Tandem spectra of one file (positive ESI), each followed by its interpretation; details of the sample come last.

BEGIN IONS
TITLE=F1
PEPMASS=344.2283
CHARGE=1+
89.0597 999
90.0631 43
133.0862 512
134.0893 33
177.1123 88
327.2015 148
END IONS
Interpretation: heptaethylene glycol, OCCOCCOCCOCCOCCOCCOCCO; C14H30O8, [M+NH4]+. No standard was run. Likely class: Organooxygen compounds. Confidence 0.96. tR 2.2 min.
Ranked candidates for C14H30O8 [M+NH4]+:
  0.96 heptaethylene glycol, OCCOCCOCCOCCOCCOCCOCCO
  0.04 none of these
Fragment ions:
  89.0597 = C4H9O2+ (*CCOCCO)
  133.0862 = C6H13O3+ (*CCOCCOCCO)
  177.1123 = C8H17O4+ (*CCOCCOCCOCCO)
  327.2015 = C14H31O8+

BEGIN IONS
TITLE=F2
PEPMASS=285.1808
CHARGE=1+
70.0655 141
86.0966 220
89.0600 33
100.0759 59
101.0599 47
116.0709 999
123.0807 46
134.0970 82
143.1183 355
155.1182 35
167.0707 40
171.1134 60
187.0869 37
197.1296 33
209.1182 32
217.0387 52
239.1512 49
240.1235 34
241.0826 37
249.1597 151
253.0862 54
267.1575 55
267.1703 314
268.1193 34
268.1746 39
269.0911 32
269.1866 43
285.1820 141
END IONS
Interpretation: Ion formula C14H25N2O4+; adduct and structure open. Likely class: Carboxylic acids and derivatives. Confidence 0.99. tR 2.1 min.
Fragment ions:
  70.0655 = C4H8N+
  86.0966 = C5H12N+
  100.0759 = C5H10NO+
  101.0599 = C5H9O2+
  116.0709 = C5H10NO2+
  123.0807 = C8H11O+
  134.0970 = C9H12N+
  143.1183 = C7H15N2O+
  167.0707 = C9H11O3+
  171.1134 = C8H15N2O2+
  249.1597 = C14H21N2O2+
  267.1703 = C14H23N2O3+
  285.1820 = C14H25N2O4+ (precursor)

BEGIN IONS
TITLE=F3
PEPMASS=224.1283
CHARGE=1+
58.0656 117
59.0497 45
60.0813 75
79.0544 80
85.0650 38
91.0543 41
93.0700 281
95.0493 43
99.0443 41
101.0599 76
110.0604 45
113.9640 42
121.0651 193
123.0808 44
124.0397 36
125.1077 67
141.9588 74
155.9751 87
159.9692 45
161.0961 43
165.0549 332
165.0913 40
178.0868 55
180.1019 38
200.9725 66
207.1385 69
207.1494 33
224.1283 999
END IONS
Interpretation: Ion formula C12H18NO3+; adduct and structure open. Confidence 1.00. tR 2.1 min.
Fragment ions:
  58.0656 = C3H8N+
  59.0497 = C3H7O+
  60.0813 = C3H10N+
  79.0544 = C6H7+
  85.0650 = C5H9O+
  91.0543 = C7H7+
  93.0700 = C7H9+
  95.0493 = C6H7O+
  99.0443 = C5H7O2+
  101.0599 = C5H9O2+
  110.0604 = C6H8NO+
  121.0651 = C8H9O+
  123.0808 = C8H11O+
  124.0397 = C6H6NO2+
  161.0961 = C11H13O+
  165.0549 = C9H9O3+
  165.0913 = C10H13O2+
  178.0868 = C10H12NO2+
  180.1019 = C10H14NO2+
  224.1283 = C12H18NO3+ (precursor)

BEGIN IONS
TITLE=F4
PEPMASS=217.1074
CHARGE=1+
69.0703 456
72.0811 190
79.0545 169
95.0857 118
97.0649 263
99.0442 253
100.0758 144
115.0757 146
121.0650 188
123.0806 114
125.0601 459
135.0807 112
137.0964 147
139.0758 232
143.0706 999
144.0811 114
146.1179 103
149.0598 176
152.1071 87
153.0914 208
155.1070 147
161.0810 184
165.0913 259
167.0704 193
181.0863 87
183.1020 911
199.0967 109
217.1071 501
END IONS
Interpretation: Ion formula C10H17O5+; adduct and structure open. Confidence 0.92. tR 2.2 min.
Fragment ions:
  69.0703 = C5H9+
  79.0545 = C6H7+
  95.0857 = C7H11+
  97.0649 = C6H9O+
  99.0442 = C5H7O2+
  115.0757 = C6H11O2+
  121.0650 = C8H9O+
  123.0806 = C8H11O+
  125.0601 = C7H9O2+
  135.0807 = C9H11O+
  137.0964 = C9H13O+
  139.0758 = C8H11O2+
  143.0706 = C7H11O3+
  149.0598 = C9H9O2+
  153.0914 = C9H13O2+
  155.1070 = C9H15O2+
  161.0810 = C7H13O4+
  167.0704 = C9H11O3+
  181.0863 = C10H13O3+
  199.0967 = C10H15O4+
  217.1071 = C10H17O5+ (precursor)

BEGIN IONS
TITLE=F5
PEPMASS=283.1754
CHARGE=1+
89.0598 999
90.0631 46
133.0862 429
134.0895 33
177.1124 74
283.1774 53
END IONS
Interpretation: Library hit: Hexaethylene glycol; C12H26O7; [M+H]+; OCCOCCOCCOCCOCCOCCO. Compound class: Organic oxygen compounds / Organooxygen compounds. tR 1.9 min.
Fragment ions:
  89.0598 = C4H9O2+ (*CCOCCO)
  133.0862 = C6H13O3+ (*CCOCCOCCO)
  177.1124 = C8H17O4+ (*CCOCCOCCOCCO)
  283.1774 = C12H27O7+ (precursor)

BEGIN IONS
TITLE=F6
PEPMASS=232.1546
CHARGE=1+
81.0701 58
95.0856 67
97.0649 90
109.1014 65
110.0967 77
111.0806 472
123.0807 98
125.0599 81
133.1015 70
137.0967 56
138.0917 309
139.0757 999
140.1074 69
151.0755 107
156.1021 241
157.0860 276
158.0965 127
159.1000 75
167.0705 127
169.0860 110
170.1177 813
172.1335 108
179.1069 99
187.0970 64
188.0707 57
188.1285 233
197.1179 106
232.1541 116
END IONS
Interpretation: Ion formula C11H22NO4+; adduct and structure open. Confidence 1.00. tR 2.3 min.
Fragment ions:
  81.0701 = C6H9+
  95.0856 = C7H11+
  97.0649 = C6H9O+
  109.1014 = C8H13+
  111.0806 = C7H11O+
  123.0807 = C8H11O+
  125.0599 = C7H9O2+
  133.1015 = C10H13+
  137.0967 = C9H13O+
  139.0757 = C8H11O2+
  151.0755 = C9H11O2+
  156.1021 = C8H14NO2+
  157.0860 = C8H13O3+
  169.0860 = C9H13O3+
  170.1177 = C9H16NO2+
  172.1335 = C9H18NO2+
  179.1069 = C11H15O2+
  187.0970 = C9H15O4+
  188.1285 = C9H18NO3+
  197.1179 = C11H17O3+
  232.1541 = C11H22NO4+ (precursor)

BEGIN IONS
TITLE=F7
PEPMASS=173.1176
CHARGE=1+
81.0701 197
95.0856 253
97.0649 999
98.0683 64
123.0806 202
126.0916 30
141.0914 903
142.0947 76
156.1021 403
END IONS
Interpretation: C9H17O3+; most likely C9H16O3 as [M+H]+. No structure assigned. Confidence 0.96. tR 2.2 min.
Ranked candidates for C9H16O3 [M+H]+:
  0.11 methyl 3-(oxan-3-yl)propanoate, COC(=O)CCC1CCCOC1
  0.89 none of these
Fragment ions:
  81.0701 = C6H9+
  95.0856 = C7H11+
  97.0649 = C6H9O+
  123.0806 = C8H11O+
  141.0914 = C8H13O2+

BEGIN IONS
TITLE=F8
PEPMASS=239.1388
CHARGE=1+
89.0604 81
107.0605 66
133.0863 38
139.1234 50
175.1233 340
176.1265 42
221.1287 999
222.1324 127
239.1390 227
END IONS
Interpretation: C12H19N2O3+; most likely C12H18N2O3 as [M+H]+. No structure assigned. Likely class: Carboxylic acids and derivatives. Confidence 0.98. tR 2.2 min.
Fragment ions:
  107.0605 = C6H7N2+
  139.1234 = C8H15N2+
  175.1233 = C11H15N2+
  221.1287 = C12H17N2O2+
  239.1390 = C12H19N2O3+ (precursor)

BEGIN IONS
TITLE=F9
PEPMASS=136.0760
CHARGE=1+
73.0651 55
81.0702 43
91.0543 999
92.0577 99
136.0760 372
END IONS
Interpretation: Ion formula C8H10NO+; adduct and structure open. Likely class: Benzene and substituted derivatives. Confidence 0.99. tR 1.9 min.
Fragment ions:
  81.0702 = C6H9+
  91.0543 = C7H7+
  136.0760 = C8H10NO+ (precursor)

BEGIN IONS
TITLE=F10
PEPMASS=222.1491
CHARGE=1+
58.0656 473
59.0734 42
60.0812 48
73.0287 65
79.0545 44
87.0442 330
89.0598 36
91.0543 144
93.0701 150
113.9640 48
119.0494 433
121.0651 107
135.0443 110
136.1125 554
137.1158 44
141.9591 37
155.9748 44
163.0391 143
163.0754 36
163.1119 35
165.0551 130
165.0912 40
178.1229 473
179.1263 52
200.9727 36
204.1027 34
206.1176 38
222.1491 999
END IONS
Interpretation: Ion formula C13H20NO2+; adduct and structure open. Confidence 0.99. tR 2.2 min.
Fragment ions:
  58.0656 = C3H8N+
  60.0812 = C3H10N+
  73.0287 = C3H5O2+
  79.0545 = C6H7+
  87.0442 = C4H7O2+
  91.0543 = C7H7+
  93.0701 = C7H9+
  119.0494 = C8H7O+
  121.0651 = C8H9O+
  135.0443 = C8H7O2+
  136.1125 = C9H14N+
  163.0754 = C10H11O2+
  163.1119 = C11H15O+
  165.0912 = C10H13O2+
  178.1229 = C11H16NO+
  206.1176 = C12H16NO2+
  222.1491 = C13H20NO2+ (precursor)

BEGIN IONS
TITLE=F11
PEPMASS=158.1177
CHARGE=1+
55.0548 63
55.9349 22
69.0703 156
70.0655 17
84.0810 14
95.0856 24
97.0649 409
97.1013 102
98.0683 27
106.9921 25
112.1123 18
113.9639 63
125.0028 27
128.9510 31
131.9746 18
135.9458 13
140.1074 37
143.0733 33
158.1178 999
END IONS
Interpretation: Ion formula C8H16NO2+; adduct and structure open. Confidence 1.00. tR 2.2 min.
Fragment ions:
  55.0548 = C4H7+
  69.0703 = C5H9+
  70.0655 = C4H8N+
  95.0856 = C7H11+
  97.0649 = C6H9O+
  97.1013 = C7H13+
  112.1123 = C7H14N+
  140.1074 = C8H14NO+
  158.1178 = C8H16NO2+ (precursor)

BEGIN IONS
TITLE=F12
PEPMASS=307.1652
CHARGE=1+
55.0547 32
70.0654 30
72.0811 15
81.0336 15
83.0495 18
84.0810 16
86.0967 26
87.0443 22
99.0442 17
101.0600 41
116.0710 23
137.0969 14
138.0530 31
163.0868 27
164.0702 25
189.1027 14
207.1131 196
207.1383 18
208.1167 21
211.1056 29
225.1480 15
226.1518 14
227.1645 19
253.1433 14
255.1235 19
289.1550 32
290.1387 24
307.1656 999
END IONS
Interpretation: C16H23N2O4+; most likely C16H22N2O4 as [M+H]+. No structure assigned. Confidence 0.72. tR 2.2 min.
Ranked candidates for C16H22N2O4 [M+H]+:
  0.19 CC(C)(C)OC(=O)N1CCN(c2ccc(C(=O)O)cc2)CC1
  0.81 none of these
Fragment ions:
  55.0547 = C4H7+
  70.0654 = C4H8N+
  72.0811 = C4H10N+
  81.0336 = C5H5O+
  83.0495 = C5H7O+
  84.0810 = C5H10N+
  86.0967 = C5H12N+
  87.0443 = C4H7O2+
  99.0442 = C5H7O2+
  101.0600 = C5H9O2+
  116.0710 = C5H10NO2+
  137.0969 = C9H13O+
  163.0868 = C9H11N2O+
  164.0702 = C9H10NO2+
  189.1027 = C11H13N2O+
  207.1131 = C11H15N2O2+
  207.1383 = C13H19O2+
  225.1480 = C13H21O3+
  253.1433 = C14H21O4+
  289.1550 = C16H21N2O3+
  290.1387 = C16H20NO4+
  307.1656 = C16H23N2O4+ (precursor)

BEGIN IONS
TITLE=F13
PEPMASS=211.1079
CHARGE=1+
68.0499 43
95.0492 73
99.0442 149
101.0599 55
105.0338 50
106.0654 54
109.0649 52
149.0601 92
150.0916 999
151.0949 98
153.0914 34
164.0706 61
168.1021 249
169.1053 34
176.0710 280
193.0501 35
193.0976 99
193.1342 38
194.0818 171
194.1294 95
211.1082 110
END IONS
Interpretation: C10H15N2O3+; most likely C10H14N2O3 as [M+H]+. No structure assigned. Confidence 0.92. tR 2.1 min.
Fragment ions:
  68.0499 = C4H6N+
  95.0492 = C6H7O+
  99.0442 = C5H7O2+
  101.0599 = C5H9O2+
  105.0338 = C7H5O+
  106.0654 = C7H8N+
  109.0649 = C7H9O+
  149.0601 = C9H9O2+
  150.0916 = C9H12NO+
  164.0706 = C9H10NO2+
  168.1021 = C9H14NO2+
  176.0710 = C10H10NO2+
  193.0976 = C10H13N2O2+
  194.0818 = C10H12NO3+
  211.1082 = C10H15N2O3+ (precursor)

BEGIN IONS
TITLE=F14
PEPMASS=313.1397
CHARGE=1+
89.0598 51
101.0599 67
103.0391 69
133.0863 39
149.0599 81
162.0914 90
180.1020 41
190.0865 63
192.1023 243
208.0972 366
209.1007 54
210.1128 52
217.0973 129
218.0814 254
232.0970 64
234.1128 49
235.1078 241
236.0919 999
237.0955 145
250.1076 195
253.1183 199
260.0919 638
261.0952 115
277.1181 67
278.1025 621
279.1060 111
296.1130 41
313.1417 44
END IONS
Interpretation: C14H21N2O6+; most likely C14H20N2O6 as [M+H]+. No structure assigned. Confidence 0.85. tR 2.0 min.
Fragment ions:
  89.0598 = C4H9O2+
  101.0599 = C5H9O2+
  103.0391 = C4H7O3+
  149.0599 = C9H9O2+
  162.0914 = C10H12NO+
  180.1020 = C10H14NO2+
  190.0865 = C11H12NO2+
  192.1023 = C11H14NO2+
  208.0972 = C11H14NO3+
  210.1128 = C11H16NO3+
  217.0973 = C12H13N2O2+
  218.0814 = C12H12NO3+
  232.0970 = C13H14NO3+
  234.1128 = C13H16NO3+
  235.1078 = C12H15N2O3+
  236.0919 = C12H14NO4+
  250.1076 = C13H16NO4+
  253.1183 = C12H17N2O4+
  260.0919 = C14H14NO4+
  277.1181 = C14H17N2O4+
  278.1025 = C14H16NO5+
  296.1130 = C14H18NO6+
  313.1417 = C14H21N2O6+ (precursor)

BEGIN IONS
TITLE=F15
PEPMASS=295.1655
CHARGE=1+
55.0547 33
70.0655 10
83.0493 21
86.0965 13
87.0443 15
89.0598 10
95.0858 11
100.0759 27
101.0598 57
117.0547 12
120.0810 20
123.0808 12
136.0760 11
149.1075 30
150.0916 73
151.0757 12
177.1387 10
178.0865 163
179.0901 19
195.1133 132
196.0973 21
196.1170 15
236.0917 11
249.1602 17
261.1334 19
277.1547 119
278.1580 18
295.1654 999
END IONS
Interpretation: Ion formula C15H23N2O4+; adduct and structure open. Confidence 0.99. tR 2.3 min.
Fragment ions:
  55.0547 = C4H7+
  70.0655 = C4H8N+
  83.0493 = C5H7O+
  86.0965 = C5H12N+
  87.0443 = C4H7O2+
  95.0858 = C7H11+
  100.0759 = C5H10NO+
  101.0598 = C5H9O2+
  117.0547 = C5H9O3+
  120.0810 = C8H10N+
  123.0808 = C8H11O+
  136.0760 = C8H10NO+
  149.1075 = C9H13N2+
  150.0916 = C9H12NO+
  151.0757 = C9H11O2+
  177.1387 = C11H17N2+
  178.0865 = C10H12NO2+
  195.1133 = C10H15N2O2+
  196.0973 = C10H14NO3+
  236.0917 = C12H14NO4+
  249.1602 = C14H21N2O2+
  277.1547 = C15H21N2O3+
  295.1654 = C15H23N2O4+ (precursor)

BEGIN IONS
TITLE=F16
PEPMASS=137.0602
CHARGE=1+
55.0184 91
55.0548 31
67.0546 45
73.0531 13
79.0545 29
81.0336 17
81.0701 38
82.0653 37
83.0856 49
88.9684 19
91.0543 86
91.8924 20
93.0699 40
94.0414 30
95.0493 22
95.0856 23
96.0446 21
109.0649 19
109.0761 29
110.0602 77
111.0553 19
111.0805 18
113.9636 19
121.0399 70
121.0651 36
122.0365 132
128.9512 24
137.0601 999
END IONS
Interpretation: Ion formula C8H9O2+; adduct and structure open. Confidence 0.98. tR 2.1 min.
Fragment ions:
  55.0184 = C3H3O+
  55.0548 = C4H7+
  67.0546 = C5H7+
  79.0545 = C6H7+
  81.0336 = C5H5O+
  81.0701 = C6H9+
  91.0543 = C7H7+
  93.0699 = C7H9+
  94.0414 = C6H6O+•
  95.0493 = C6H7O+
  109.0649 = C7H9O+
  122.0365 = C7H6O2+•
  137.0601 = C8H9O2+ (precursor)

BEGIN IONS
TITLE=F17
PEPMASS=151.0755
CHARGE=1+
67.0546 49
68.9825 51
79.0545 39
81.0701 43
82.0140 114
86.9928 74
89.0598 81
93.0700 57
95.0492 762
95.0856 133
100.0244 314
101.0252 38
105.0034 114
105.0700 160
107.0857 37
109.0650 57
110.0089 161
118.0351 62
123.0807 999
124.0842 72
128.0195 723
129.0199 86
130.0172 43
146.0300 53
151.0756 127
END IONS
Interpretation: Ion formula C9H11O2+; adduct and structure open. Confidence 0.96. tR 2.3 min.
Fragment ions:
  67.0546 = C5H7+
  81.0701 = C6H9+
  93.0700 = C7H9+
  95.0492 = C6H7O+
  95.0856 = C7H11+
  105.0700 = C8H9+
  109.0650 = C7H9O+
  123.0807 = C8H11O+
  151.0756 = C9H11O2+ (precursor)

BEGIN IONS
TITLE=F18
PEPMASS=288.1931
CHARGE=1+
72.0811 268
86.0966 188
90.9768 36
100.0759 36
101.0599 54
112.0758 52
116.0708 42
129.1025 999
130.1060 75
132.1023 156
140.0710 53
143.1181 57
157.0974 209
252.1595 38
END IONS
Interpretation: C13H26N3O4+; most likely C13H25N3O4 as [M+H]+. No structure assigned. Likely class: Carboxylic acids and derivatives. Confidence 0.96. tR 2.2 min.
Ranked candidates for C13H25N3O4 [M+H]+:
  0.32 Gly-Val-Leu, CC(C)CC(NC(=O)C(NC(=O)CN)C(C)C)C(=O)O
  0.07 Gly-Val-Ile, CCC(C)C(NC(=O)C(NC(=O)CN)C(C)C)C(=O)O
  0.61 none of these
Fragment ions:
  72.0811 = C4H10N+
  86.0966 = C5H12N+
  101.0599 = C5H9O2+
  112.0758 = C6H10NO+
  116.0708 = C5H10NO2+
  129.1025 = C6H13N2O+
  132.1023 = C6H14NO2+
  140.0710 = C7H10NO2+
  143.1181 = C7H15N2O+
  157.0974 = C7H13N2O2+

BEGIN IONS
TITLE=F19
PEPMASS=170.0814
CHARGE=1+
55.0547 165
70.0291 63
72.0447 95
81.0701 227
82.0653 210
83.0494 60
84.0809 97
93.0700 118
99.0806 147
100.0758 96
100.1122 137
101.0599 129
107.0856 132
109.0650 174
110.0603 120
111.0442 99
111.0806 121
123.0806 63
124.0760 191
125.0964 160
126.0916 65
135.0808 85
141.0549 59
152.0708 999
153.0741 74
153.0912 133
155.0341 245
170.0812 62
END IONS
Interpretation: C8H12NO3+; most likely C8H11NO3 as [M+H]+. No structure assigned. Confidence 0.88. tR 2.1 min.
Fragment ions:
  55.0547 = C4H7+
  70.0291 = C3H4NO+
  72.0447 = C3H6NO+
  81.0701 = C6H9+
  82.0653 = C5H8N+
  83.0494 = C5H7O+
  84.0809 = C5H10N+
  93.0700 = C7H9+
  99.0806 = C6H11O+
  100.0758 = C5H10NO+
  101.0599 = C5H9O2+
  109.0650 = C7H9O+
  110.0603 = C6H8NO+
  111.0442 = C6H7O2+
  111.0806 = C7H11O+
  124.0760 = C7H10NO+
  126.0916 = C7H12NO+
  141.0549 = C7H9O3+
  152.0708 = C8H10NO2+
  170.0812 = C8H12NO3+ (precursor)

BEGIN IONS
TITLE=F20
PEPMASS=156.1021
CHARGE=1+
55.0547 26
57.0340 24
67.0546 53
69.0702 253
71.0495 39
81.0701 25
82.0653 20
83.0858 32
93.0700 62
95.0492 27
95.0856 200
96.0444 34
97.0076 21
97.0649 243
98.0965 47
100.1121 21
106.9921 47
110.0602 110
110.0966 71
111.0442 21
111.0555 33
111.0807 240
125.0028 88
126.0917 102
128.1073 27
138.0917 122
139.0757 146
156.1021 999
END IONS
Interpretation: Ion formula C8H14NO2+; adduct and structure open. Confidence 1.00. tR 2.3 min.
Fragment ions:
  55.0547 = C4H7+
  57.0340 = C3H5O+
  67.0546 = C5H7+
  69.0702 = C5H9+
  71.0495 = C4H7O+
  81.0701 = C6H9+
  82.0653 = C5H8N+
  83.0858 = C6H11+
  93.0700 = C7H9+
  95.0492 = C6H7O+
  95.0856 = C7H11+
  96.0444 = C5H6NO+
  97.0649 = C6H9O+
  98.0965 = C6H12N+
  100.1121 = C6H14N+
  110.0602 = C6H8NO+
  110.0966 = C7H12N+
  111.0442 = C6H7O2+
  111.0807 = C7H11O+
  126.0917 = C7H12NO+
  128.1073 = C7H14NO+
  138.0917 = C8H12NO+
  139.0757 = C8H11O2+
  156.1021 = C8H14NO2+ (precursor)

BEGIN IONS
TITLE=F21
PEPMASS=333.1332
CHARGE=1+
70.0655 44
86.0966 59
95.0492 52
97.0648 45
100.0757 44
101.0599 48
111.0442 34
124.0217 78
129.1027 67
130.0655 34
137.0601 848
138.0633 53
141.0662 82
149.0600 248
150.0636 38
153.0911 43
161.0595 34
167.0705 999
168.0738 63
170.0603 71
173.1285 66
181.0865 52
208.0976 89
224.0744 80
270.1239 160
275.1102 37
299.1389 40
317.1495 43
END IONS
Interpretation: Ion formula C18H21O6+; adduct and structure open. Confidence 1.00. tR 2.2 min.
Fragment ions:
  95.0492 = C6H7O+
  97.0648 = C6H9O+
  101.0599 = C5H9O2+
  137.0601 = C8H9O2+
  149.0600 = C9H9O2+
  153.0911 = C9H13O2+
  167.0705 = C9H11O3+
  181.0865 = C10H13O3+

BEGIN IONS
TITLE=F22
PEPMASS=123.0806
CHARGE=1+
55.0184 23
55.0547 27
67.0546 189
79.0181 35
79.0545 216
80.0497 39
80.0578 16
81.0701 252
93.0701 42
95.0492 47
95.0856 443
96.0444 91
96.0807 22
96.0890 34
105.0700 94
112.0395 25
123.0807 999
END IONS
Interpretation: Ion formula C8H11O+; adduct and structure open. Confidence 1.00. tR 2.3 min.
Fragment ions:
  55.0184 = C3H3O+
  55.0547 = C4H7+
  67.0546 = C5H7+
  79.0181 = C5H3O+
  79.0545 = C6H7+
  81.0701 = C6H9+
  93.0701 = C7H9+
  95.0492 = C6H7O+
  95.0856 = C7H11+
  105.0700 = C8H9+
  123.0807 = C8H11O+ (precursor)

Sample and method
Species: Homo sapiens
MS platform: Q Exactive
Study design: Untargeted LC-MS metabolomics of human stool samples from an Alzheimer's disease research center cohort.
Material: stool
Project: U19 Stanford ADRC Samples
Keywords: metabolomics, stool samples
